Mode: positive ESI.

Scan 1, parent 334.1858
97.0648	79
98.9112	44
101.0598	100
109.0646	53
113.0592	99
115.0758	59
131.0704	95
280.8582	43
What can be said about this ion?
Composition C15H28NO7+; not identified further. Estimated probability 0.97. Elutes at 199 s. Collision energy 30.
Annotated peaks: 97.0648: C6H9O+ | 101.0598: C5H9O2+ | 109.0646: C7H9O+ | 113.0592: C6H9O2+ | 115.0758: C6H11O2+ | 131.0704: C6H11O3+

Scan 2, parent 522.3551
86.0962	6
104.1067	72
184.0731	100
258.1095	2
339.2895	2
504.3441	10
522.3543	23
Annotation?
[M+H]+ of LPC 18:1, C26H52NO7P (rule-based lipid annotation). The chain is known only by its carbons and double bonds. Elutes at 201 s. Collision energy 30.
Annotated peaks: 86.0962: C5H12N+ | 104.1067: C5H14NO+ | 184.0731: C5H15NO4P+ | 504.3441: C26H51NO6P+ (H2O lost) | 522.3543: precursor

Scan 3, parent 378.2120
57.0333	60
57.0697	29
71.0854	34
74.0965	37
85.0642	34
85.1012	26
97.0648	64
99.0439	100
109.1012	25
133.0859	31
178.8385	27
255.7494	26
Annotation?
Ion formula probably C17H32NO8+. Estimated probability 0.59. Elutes at 201 s. Collision energy 30.
Annotated peaks: 57.0333: C3H5O+ | 57.0697: C4H9+ | 71.0854: C5H11+ | 74.0965: C4H12N+ | 85.0642: C5H9O+ | 85.1012: C6H13+ | 97.0648: C6H9O+ | 99.0439: C5H7O2+ | 109.1012: C8H13+ | 133.0859: C6H13O3+

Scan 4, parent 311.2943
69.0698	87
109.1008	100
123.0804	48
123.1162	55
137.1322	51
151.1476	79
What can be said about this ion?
Composition C20H39O2+; not identified further. Estimated probability 0.99. Elutes at 201 s. Collision energy 30.
Annotated peaks: 69.0698: C5H9+ | 109.1008: C8H13+ | 123.0804: C8H11O+ | 123.1162: C9H15+ | 137.1322: C10H17+ | 151.1476: C11H19+

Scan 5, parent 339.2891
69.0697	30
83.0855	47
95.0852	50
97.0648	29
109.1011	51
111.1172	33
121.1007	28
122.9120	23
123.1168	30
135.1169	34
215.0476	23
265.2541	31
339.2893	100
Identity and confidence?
Composition C21H39O3+; not identified further. Possibly formed in the source. Estimated probability 0.99. Elutes at 203 s. Collision energy 30.
Annotated peaks: 69.0697: C5H9+ | 83.0855: C6H11+ | 95.0852: C7H11+ | 97.0648: C6H9O+ | 109.1011: C8H13+ | 111.1172: C8H15+ | 121.1007: C9H13+ | 123.1168: C9H15+ | 135.1169: C10H15+ | 339.2893: precursor

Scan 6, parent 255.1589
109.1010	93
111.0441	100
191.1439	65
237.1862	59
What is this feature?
Composition C14H23O4+; not identified further. Estimated probability 0.91. Elutes at 203 s. Collision energy 30.
Annotated peaks: 109.1010: C8H13+ | 111.0441: C6H7O2+

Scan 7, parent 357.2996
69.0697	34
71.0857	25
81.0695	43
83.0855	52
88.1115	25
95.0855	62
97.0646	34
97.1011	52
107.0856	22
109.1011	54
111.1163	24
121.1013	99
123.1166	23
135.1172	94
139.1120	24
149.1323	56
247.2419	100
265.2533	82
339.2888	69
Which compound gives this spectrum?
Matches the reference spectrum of MG 18:1: C21H40O4, ion [M+H]+. Double-bond position and branching are not determined. (monoacylglycerol). Elutes at 203 s. Collision energy 30.
Annotated peaks: 81.0695: C6H9+ | 83.0855: C6H11+ | 95.0855: C7H11+ | 97.0646: C6H9O+ | 97.1011: C7H13+ | 107.0856: C8H11+ | 109.1011: C8H13+ | 111.1163: C8H15+ | 121.1013: C9H13+ | 123.1166: C9H15+ | 135.1172: C10H15+ | 139.1120: C9H15O+ | 149.1323: C11H17+ | 247.2419: C18H31+ | 339.2888: C21H39O3+ (H2O lost)

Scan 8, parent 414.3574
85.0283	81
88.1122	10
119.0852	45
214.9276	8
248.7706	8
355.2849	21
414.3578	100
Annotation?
Composition C24H48NO4+; not identified further. Estimated probability 1.00. Elutes at 204 s. Collision energy 30.
Annotated peaks: 85.0283: C4H5O2+ | 88.1122: C5H14N+ | 119.0852: C9H11+ | 414.3578: precursor

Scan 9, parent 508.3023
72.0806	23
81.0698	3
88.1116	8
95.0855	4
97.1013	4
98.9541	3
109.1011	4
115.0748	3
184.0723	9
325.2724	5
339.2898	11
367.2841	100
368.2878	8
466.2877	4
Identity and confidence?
Composition C24H47NO8P+; not identified further. Estimated probability 1.00. Elutes at 204 s. Collision energy 30.
Annotated peaks: 72.0806: C4H10N+ | 88.1116: C5H14N+ | 95.0855: C7H11+ | 97.1013: C7H13+ | 184.0723: C5H15NO4P+ | 325.2724: C20H37O3+ | 367.2841: C22H39O4+

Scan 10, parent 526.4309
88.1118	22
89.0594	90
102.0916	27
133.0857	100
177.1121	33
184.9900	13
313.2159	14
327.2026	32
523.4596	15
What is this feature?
Composition C27H60NO8+; not identified further. Class: Organooxygen compounds. Estimated probability 0.99. Elutes at 204 s. Collision energy 30.

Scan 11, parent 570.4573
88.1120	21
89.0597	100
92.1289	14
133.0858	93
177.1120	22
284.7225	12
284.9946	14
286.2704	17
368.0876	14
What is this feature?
Composition C29H64NO9+; not identified further. Estimated probability 0.97. Elutes at 204 s. Collision energy 30.
Annotated peaks: 89.0597: C4H9O2+ | 133.0858: C6H13O3+ | 177.1120: C8H17O4+

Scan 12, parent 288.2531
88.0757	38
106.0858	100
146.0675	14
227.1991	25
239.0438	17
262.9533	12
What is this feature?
Lauryl diethanolamide, CCCCCCCCCCCC(=O)N(CCO)CCO or a close isomer (C16H33NO3, [M+H]+). Estimated probability 0.97. Elutes at 204 s. Collision energy 30.
Ranked candidates for C16H33NO3 [M+H]+: Lauryl diethanolamide, CCCCCCCCCCCC(=O)N(CCO)CCO, p=0.16 | none of these, p=0.84
Annotated peaks: 88.0757: C4H10NO+ | 106.0858: C4H12NO2+ | 227.1991: C14H27O2+ (C2H7NO lost)

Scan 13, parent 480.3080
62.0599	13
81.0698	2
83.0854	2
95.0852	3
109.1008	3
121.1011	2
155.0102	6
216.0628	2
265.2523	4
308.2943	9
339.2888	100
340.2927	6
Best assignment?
LPE 18:1, C23H46NO7P, [M+H]+; lysophosphatidylethanolamine by its class-specific fragments. Double-bond position and branching are not determined. Elutes at 205 s. Collision energy 30.
Annotated peaks: 62.0599: C2H8NO+ | 155.0102: C3H8O5P+ | 265.2523: C18H33O+ | 308.2943: C20H38NO+ | 339.2888: C21H39O3+

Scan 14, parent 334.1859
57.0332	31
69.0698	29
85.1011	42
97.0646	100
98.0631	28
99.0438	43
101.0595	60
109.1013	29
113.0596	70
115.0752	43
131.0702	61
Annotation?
Composition C15H28NO7+; not identified further. Estimated probability 0.97. Elutes at 205 s. Collision energy 30.
Annotated peaks: 57.0332: C3H5O+ | 69.0698: C5H9+ | 85.1011: C6H13+ | 97.0646: C6H9O+ | 99.0438: C5H7O2+ | 101.0595: C5H9O2+ | 109.1013: C8H13+ | 113.0596: C6H9O2+ | 115.0752: C6H11O2+ | 131.0702: C6H11O3+

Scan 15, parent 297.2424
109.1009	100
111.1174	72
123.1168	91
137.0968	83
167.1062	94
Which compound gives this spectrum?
Composition C18H33O3+; not identified further. Estimated probability 0.96. Elutes at 206 s. Collision energy 30.
Ranked candidates for C18H32O3 [M+H]+: 2-[(4-cyclohexyl-1-ethenoxyheptan-4-yl)oxymethyl]oxirane, C=COCCCC(CCC)(OCC1CO1)C1CCCCC1, p=0.09 | 3-(methoxymethyl)heptyl 3-(cyclohex-3-enyl)propanoate, CCCCC(CCOC(=O)CCC1CC=CCC1)COC, p=0.06 | 3-tetradecyloxolane-2,5-dione, CCCCCCCCCCCCCCC1CC(=O)OC1=O, p=0.06 | 5-(7-hydroxytetradec-8-enyl)oxolan-2-one, CCCCCC=CC(O)CCCCCCC1CCC(=O)O1, p=0.04 | none of these, p=0.75
Annotated peaks: 109.1009: C8H13+ | 111.1174: C8H15+ | 123.1168: C9H15+ | 137.0968: C9H13O+ | 167.1062: C10H15O2+

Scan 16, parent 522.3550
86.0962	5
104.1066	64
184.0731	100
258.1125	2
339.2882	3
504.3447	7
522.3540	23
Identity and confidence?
[M+H]+ of LPC 18:1, C26H52NO7P (rule-based lipid annotation). Elutes at 207 s. Collision energy 30.
Annotated peaks: 86.0962: C5H12N+ | 104.1066: C5H14NO+ | 184.0731: C5H15NO4P+ | 504.3447: C26H51NO6P+ (H2O lost) | 522.3540: precursor

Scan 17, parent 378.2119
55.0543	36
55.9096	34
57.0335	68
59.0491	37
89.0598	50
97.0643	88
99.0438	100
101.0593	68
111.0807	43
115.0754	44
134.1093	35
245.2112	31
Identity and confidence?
Composition C17H32NO8+; not identified further. Estimated probability 0.98. Elutes at 207 s. Collision energy 30.
Annotated peaks: 55.0543: C4H7+ | 57.0335: C3H5O+ | 59.0491: C3H7O+ | 89.0598: C4H9O2+ | 97.0643: C6H9O+ | 99.0438: C5H7O2+ | 101.0593: C5H9O2+ | 111.0807: C7H11O+ | 115.0754: C6H11O2+ | 134.1093: C10H14+• | 245.2112: C14H29O3+

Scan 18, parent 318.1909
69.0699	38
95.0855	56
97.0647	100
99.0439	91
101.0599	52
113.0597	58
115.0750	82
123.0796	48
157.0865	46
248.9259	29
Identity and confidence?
Ion formula probably C15H28NO6+. Estimated probability 0.87. Elutes at 207 s. Collision energy 30.
Annotated peaks: 69.0699: C5H9+ | 95.0855: C7H11+ | 97.0647: C6H9O+ | 99.0439: C5H7O2+ | 101.0599: C5H9O2+ | 113.0597: C6H9O2+ | 115.0750: C6H11O2+ | 123.0796: C8H11O+ | 157.0865: C8H13O3+

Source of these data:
Sample origin: Caenorhabditis elegans
MS platform: Thermo Orbitrap ID-X Tribrid
Study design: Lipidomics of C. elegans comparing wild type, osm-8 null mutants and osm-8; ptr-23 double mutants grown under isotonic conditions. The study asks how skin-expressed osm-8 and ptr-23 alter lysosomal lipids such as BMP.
Run details: method: positive mode lipidomics, C18; genotype: osm-8(dr170) ptr-23(dr180) double mutant; time: day 1 adult; medium: NGM plates with OP50, 51 mM NaCl; material: whole worms (day 1 adults)
Project: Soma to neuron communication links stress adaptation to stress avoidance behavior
